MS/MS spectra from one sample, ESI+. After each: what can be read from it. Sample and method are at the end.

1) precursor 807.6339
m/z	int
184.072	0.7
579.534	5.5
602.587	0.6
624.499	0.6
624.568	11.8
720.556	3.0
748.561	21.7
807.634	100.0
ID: Lipid SM 40:2;O2 (C45H89N2O6P, [M+Na]+); chains and positions are not fixed. Elutes at 7.3 min.
Annotated peaks: 807.634 C45H89N2NaO6P+ precursor | 748.561 C42H80NNaO6P+ loss of C3H9N

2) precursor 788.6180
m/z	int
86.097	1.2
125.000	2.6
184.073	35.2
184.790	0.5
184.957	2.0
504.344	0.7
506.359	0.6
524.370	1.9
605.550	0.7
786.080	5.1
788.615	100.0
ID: [M+H]+ of PC 36:1, C44H86NO8P (rule-based lipid annotation). Elutes at 7.4 min.
Annotated peaks: 788.615 C44H87NO8P+ precursor | 524.370 C26H55NO7P+ | 184.073 C5H15NO4P+ | 125.000 C2H6O4P+

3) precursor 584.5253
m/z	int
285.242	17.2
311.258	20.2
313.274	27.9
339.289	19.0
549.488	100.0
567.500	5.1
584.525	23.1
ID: Level 3: DG 32:1 | C35H66O5 | [M+NH4]+. Elutes at 7.5 min.
Annotated peaks: 584.525 C35H70NO5+ precursor | 567.500 C35H67O5+ loss of NH3 | 549.488 C35H65O4+ loss of H2O + NH3 | 339.289 C21H39O3+ | 313.274 C19H37O3+ | 311.258 C19H35O3+ | 285.242 C17H33O3+

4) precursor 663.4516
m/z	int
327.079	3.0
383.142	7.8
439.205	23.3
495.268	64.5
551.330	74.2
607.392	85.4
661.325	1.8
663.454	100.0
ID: Tris(2,4-di-tert-butylphenyl)phosphate, C42H63O4P, [M+H]+, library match (level 2). SMILES CC(C)(C)c1ccc(OP(=O)(Oc2ccc(C(C)(C)C)cc2C(C)(C)C)Oc2ccc(C(C)(C)C)cc2C(C)(C)C)c(C(C)(C)C)c1. Elutes at 7.6 min.
Annotated peaks: 663.454 C42H64O4P+ precursor | 607.392 C38H56O4P+ loss of C4H8 | 551.330 C34H48O4P+ | 495.268 C30H40O4P+ | 439.205 C26H32O4P+ | 383.142 C22H24O4P+

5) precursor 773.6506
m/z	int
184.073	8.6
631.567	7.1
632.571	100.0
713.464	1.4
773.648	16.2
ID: Lipid SM 39:1;O2 (C44H89N2O6P, [M+H]+); chains and positions are not fixed. Elutes at 7.6 min.
Annotated peaks: 773.648 C44H90N2O6P+ precursor | 632.571 C37H79NO4P+ | 184.073 C5H15NO4P+

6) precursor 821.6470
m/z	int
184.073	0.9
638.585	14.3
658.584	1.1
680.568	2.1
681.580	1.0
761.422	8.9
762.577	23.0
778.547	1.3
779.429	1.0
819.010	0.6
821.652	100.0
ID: Ion C46H91N2NaO6P+, likely [M+Na]+ of C46H91N2O6P; structure open. Class: Sphingolipids. Elutes at 7.6 min.
Annotated peaks: 821.652 C46H91N2NaO6P+ precursor | 762.577 C43H82NNaO6P+ loss of C3H9N | 680.568 C39H80NNaO4P+

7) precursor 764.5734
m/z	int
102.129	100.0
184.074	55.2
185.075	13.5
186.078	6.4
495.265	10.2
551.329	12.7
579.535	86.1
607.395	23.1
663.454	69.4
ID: No confident match or formula. Elutes at 7.7 min.

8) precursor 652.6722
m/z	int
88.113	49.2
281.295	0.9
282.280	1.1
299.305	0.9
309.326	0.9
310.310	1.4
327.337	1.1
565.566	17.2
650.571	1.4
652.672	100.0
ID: Unassigned. Elutes at 7.7 min.

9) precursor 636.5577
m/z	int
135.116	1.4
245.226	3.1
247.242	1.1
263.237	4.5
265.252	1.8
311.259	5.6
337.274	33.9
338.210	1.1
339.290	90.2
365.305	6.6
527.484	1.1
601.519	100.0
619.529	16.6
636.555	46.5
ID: DG 18:1_18:2, C39H70O5, [M+NH4]+; diacylglycerol by its class-specific fragments. Elutes at 7.7 min.
Annotated peaks: 636.555 C39H74NO5+ precursor | 619.529 C39H71O5+ loss of NH3 | 601.519 C39H69O4+ loss of H2O + NH3 | 365.305 C23H41O3+ | 339.290 C21H39O3+ | 337.274 C21H37O3+ | 311.259 C19H35O3+ | 263.237 C18H31O+

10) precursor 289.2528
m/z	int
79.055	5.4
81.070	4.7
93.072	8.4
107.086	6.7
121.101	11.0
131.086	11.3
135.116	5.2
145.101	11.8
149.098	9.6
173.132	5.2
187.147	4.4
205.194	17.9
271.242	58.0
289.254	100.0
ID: Ion formula C20H33O+; adduct and structure open. Class: Fatty Acyls. Elutes at 7.9 min.
Annotated peaks: 289.254 C20H33O+ precursor | 271.242 C20H31+ loss of H2O | 205.194 C15H25+ loss of C5H8O | 187.147 C14H19+ | 173.132 C13H17+ | 145.101 C11H13+ | 135.116 C10H15+ | 131.086 C10H11+ | 121.101 C9H13+ | 107.086 C8H11+ | 81.070 C6H9+ | 79.055 C6H7+

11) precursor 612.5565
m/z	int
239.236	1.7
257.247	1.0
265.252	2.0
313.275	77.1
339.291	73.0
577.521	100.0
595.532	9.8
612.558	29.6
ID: Level 3: DG 16:0_18:1 | C37H70O5 | [M+NH4]+. Elutes at 7.9 min.
Annotated peaks: 612.558 C37H74NO5+ precursor | 595.532 C37H71O5+ loss of NH3 | 577.521 C37H69O4+ loss of H2O + NH3 | 339.291 C21H39O3+ | 313.275 C19H37O3+

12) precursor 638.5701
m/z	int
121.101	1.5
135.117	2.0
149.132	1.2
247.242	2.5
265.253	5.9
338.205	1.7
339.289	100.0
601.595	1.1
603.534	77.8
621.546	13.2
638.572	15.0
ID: Fragments are those of a diacylglycerol. Mass fits DG 18:1_18:1, C39H72O5, as [M+NH4]+. Elutes at 8.0 min.
Annotated peaks: 638.572 C39H76NO5+ precursor | 621.546 C39H73O5+ loss of NH3 | 603.534 C39H71O4+ loss of H2O + NH3 | 339.289 C21H39O3+ | 265.253 C18H33O+

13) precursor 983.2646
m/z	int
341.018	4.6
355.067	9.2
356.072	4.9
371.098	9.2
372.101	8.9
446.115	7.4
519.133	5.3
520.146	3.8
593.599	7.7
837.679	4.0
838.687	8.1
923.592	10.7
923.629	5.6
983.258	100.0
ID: No annotation. Elutes at 8.3 min.

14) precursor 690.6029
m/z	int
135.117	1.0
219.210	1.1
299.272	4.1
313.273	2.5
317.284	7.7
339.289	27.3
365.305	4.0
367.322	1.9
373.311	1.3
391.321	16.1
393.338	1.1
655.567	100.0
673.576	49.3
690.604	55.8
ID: Level 3: DG 18:1_22:3 | C43H76O5 | [M+NH4]+. Elutes at 8.4 min.
Annotated peaks: 690.604 C43H80NO5+ precursor | 673.576 C43H77O5+ loss of NH3 | 655.567 C43H75O4+ loss of H2O + NH3 | 391.321 C25H43O3+ | 339.289 C21H39O3+ | 317.284 C22H37O+ | 299.272 C22H35+

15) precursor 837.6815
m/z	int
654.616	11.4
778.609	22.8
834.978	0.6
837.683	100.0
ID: Lipid SM 42:1;O2 (C47H95N2O6P, [M+Na]+); chains and positions are not fixed. Elutes at 8.4 min.
Annotated peaks: 837.683 C47H95N2NaO6P+ precursor | 778.609 C44H86NNaO6P+ loss of C3H9N

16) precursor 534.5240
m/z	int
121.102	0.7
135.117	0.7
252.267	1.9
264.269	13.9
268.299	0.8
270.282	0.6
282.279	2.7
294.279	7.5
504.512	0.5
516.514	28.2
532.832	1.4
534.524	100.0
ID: Lipid: Cer 18:1;O2/17:0 (C35H69NO3, [M+H-H2O]+). Elutes at 8.5 min.
Annotated peaks: 534.524 C35H68NO2+ precursor | 516.514 C35H66NO+ loss of H2O | 294.279 C19H36NO+ | 282.279 C18H36NO+ | 264.269 C18H34N+ | 252.267 C17H34N+

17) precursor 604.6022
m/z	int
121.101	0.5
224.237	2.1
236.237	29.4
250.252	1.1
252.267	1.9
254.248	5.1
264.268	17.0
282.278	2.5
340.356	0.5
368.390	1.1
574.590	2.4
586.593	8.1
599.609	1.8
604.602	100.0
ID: Cer 40:1;O2, C40H79NO3, [M+H-H2O]+; ceramide by its class-specific fragments. Elutes at 8.5 min.
Annotated peaks: 604.602 C40H78NO2+ precursor | 586.593 C40H76NO+ loss of H2O | 574.590 C39H76NO+ loss of CH2O | 282.278 C18H36NO+ | 264.268 C18H34N+ | 254.248 C16H32NO+ | 252.267 C17H34N+ | 236.237 C16H30N+ | 224.237 C15H30N+

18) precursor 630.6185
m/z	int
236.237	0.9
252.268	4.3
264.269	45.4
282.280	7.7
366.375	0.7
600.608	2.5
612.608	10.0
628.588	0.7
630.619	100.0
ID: [M+H-H2O]+ of Cer 18:1;O2/24:1, C42H81NO3 (rule-based lipid annotation). Elutes at 8.5 min.
Annotated peaks: 630.619 C42H80NO2+ precursor | 612.608 C42H78NO+ loss of H2O | 600.608 C41H78NO+ loss of CH2O | 282.280 C18H36NO+ | 264.269 C18H34N+ | 252.268 C17H34N+

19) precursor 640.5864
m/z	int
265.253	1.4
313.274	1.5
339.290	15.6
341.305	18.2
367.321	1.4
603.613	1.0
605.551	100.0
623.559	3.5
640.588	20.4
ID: Ion C39H78NO5+, likely [M+NH4]+ of C39H74O5; structure open. Class: Glycerolipids. Elutes at 8.5 min.
Annotated peaks: 640.588 C39H78NO5+ precursor | 605.551 C39H73O4+ loss of H2O + NH3 | 341.305 C21H41O3+ | 339.290 C21H39O3+

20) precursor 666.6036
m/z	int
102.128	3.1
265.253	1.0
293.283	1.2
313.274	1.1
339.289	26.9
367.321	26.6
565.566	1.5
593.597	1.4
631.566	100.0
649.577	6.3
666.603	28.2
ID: diacylglycerol; DG 18:1_20:1; C41H76O5; [M+NH4]+. Elutes at 8.5 min.
Annotated peaks: 666.603 C41H80NO5+ precursor | 649.577 C41H77O5+ loss of NH3 | 631.566 C41H75O4+ loss of H2O + NH3 | 367.321 C23H43O3+ | 339.289 C21H39O3+

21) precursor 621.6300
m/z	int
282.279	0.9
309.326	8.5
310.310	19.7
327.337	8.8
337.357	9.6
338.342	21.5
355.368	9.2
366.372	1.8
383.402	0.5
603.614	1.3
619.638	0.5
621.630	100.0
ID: Ion C40H81N2O2+, likely [M+H]+ of C40H80N2O2; structure open. Elutes at 8.7 min.
Candidates for C40H80N2O2 [M+H]+, with the chance of each: CCCCCCCCCCCCCCCCCCCC(=O)NCCNC(=O)CCCCCCCCCCCCCCCCC (in silico): 0.21 | something else: 0.79
Annotated peaks: 621.630 C40H81N2O2+ precursor | 603.614 C40H79N2O+ loss of H2O | 366.372 C24H48NO+ | 355.368 C22H47N2O+ | 338.342 C22H44NO+ | 337.357 C22H45N2+ | 327.337 C20H43N2O+ | 310.310 C20H40NO+ | 309.326 C20H41N2+ | 282.279 C18H36NO+

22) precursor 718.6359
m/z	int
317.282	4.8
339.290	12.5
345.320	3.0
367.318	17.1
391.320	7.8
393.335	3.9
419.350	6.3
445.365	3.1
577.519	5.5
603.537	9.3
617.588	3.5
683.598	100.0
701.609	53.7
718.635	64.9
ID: Ion formula probably C45H84NO5+. Elutes at 8.8 min.
Annotated peaks: 718.635 C45H84NO5+ precursor | 701.609 C45H81O5+ loss of NH3 | 683.598 C45H79O4+ loss of H2O + NH3 | 577.519 C37H69O4+ | 419.350 C27H47O3+ | 391.320 C25H43O3+ | 367.318 C23H43O3+ | 339.290 C21H39O3+ | 317.282 C22H37O+

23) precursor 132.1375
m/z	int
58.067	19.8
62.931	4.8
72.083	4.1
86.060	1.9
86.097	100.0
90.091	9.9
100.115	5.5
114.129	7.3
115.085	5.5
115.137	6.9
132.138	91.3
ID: Ion C7H18NO+, likely [M+H]+ of C7H17NO; structure open. Class: Organonitrogen compounds. Elutes at 9.0 min.
Annotated peaks: 132.138 C7H18NO+ precursor | 90.091 C4H12NO+ loss of C3H6 | 86.097 C5H12N+ loss of C2H6O

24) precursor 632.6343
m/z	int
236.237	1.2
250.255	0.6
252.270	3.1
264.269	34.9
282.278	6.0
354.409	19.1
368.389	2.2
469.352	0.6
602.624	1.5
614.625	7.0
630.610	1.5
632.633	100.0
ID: Cer 18:1;O2/24:0, C42H83NO3, [M+H-H2O]+; ceramide by its class-specific fragments. Elutes at 9.0 min.
Annotated peaks: 632.633 C42H82NO2+ precursor | 614.625 C42H80NO+ loss of H2O | 602.624 C41H80NO+ loss of CH2O | 368.389 C24H50NO+ | 354.409 C24H52N+ | 282.278 C18H36NO+ | 264.269 C18H34N+ | 252.270 C17H34N+

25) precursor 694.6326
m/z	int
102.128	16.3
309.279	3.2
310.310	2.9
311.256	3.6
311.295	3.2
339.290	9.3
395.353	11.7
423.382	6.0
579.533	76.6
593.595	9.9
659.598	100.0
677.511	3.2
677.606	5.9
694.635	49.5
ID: Ion C43H84NO5+, likely [M+NH4]+ of C43H80O5; structure open. Class: Glycerolipids. Elutes at 9.0 min.
Annotated peaks: 694.635 C43H84NO5+ precursor | 677.606 C43H81O5+ loss of NH3 | 659.598 C43H79O4+ loss of H2O + NH3 | 579.533 C37H71O4+ | 423.382 C27H51O3+ | 395.353 C25H47O3+ | 339.290 C21H39O3+

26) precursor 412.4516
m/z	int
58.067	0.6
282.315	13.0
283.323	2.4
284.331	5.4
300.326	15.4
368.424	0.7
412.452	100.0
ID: Ion C27H58NO+, likely [M]+ of C27H58NO; structure open. Class: Organonitrogen compounds. Elutes at 9.1 min.
Annotated peaks: 412.452 C27H58NO+ precursor | 368.424 C25H54N+ loss of C2H4O | 300.326 C19H42NO+ | 284.331 C19H42N+ | 282.315 C19H40N+

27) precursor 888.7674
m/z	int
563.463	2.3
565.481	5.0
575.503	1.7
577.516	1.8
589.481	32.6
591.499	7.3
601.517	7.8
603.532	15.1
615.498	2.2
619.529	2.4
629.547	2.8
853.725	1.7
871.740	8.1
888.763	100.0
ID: Ion C55H102NO7+, likely [M+NH4]+ of C55H98O7; structure open. Elutes at 9.4 min.
Annotated peaks: 888.763 C55H102NO7+ precursor | 871.740 C55H99O7+ loss of NH3 | 853.725 C55H97O6+ loss of H2O + NH3 | 629.547 C41H73O4+ | 619.529 C39H71O5+ | 615.498 C39H67O5+ | 603.532 C39H71O4+ | 601.517 C39H69O4+ | 591.499 C37H67O5+ | 589.481 C37H65O5+ | 577.516 C37H69O4+ | 575.503 C37H67O4+ | 565.481 C35H65O5+ | 563.463 C35H63O5+

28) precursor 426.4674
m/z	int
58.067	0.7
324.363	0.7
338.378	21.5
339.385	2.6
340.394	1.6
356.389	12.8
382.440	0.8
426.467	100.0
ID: Ion formula C28H60NO+; adduct and structure open. Class: Organonitrogen compounds. Elutes at 9.5 min.
Annotated peaks: 426.467 C28H60NO+ precursor | 356.389 C23H50NO+ loss of C5H10 | 340.394 C23H50N+ loss of C5H10O | 338.378 C23H48N+ loss of C5H12O

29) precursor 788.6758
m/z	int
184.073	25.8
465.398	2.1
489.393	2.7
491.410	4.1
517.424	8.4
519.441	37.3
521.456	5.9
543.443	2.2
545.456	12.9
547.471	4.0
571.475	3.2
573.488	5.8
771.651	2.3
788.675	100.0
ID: triacylglycerol; TG 46:4; C49H86O6; [M+NH4]+. Elutes at 9.5 min.
Annotated peaks: 788.675 C49H90NO6+ precursor | 771.651 C49H87O6+ loss of NH3 | 573.488 C37H65O4+ | 547.471 C35H63O4+ | 545.456 C35H61O4+ | 543.443 C35H59O4+ | 521.456 C33H61O4+ | 519.441 C33H59O4+ | 517.424 C33H57O4+ | 491.410 C31H55O4+ | 489.393 C31H53O4+

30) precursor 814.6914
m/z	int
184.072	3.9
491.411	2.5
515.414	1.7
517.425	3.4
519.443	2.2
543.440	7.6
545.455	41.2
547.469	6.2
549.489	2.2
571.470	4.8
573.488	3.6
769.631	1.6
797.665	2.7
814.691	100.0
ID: Lipid: TG 48:5 (C51H88O6, [M+NH4]+). Only the total of carbons and double bonds is known. Elutes at 9.6 min.
Annotated peaks: 814.691 C51H92NO6+ precursor | 797.665 C51H89O6+ loss of NH3 | 573.488 C37H65O4+ | 571.470 C37H63O4+ | 549.489 C35H65O4+ | 547.469 C35H63O4+ | 545.455 C35H61O4+ | 543.440 C35H59O4+ | 519.443 C33H59O4+ | 517.425 C33H57O4+ | 491.411 C31H55O4+

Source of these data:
Organism or sample type: Homo sapiens
Treatment: oleic acid
Medium: delipidated serum DMEM
Method: QTOF positive mode
Strain: Huh7 Lok cell line
Material: cells
Time: 24 h
Dose: 200 uM
Genotype: PPP1R3B overexpression
Title: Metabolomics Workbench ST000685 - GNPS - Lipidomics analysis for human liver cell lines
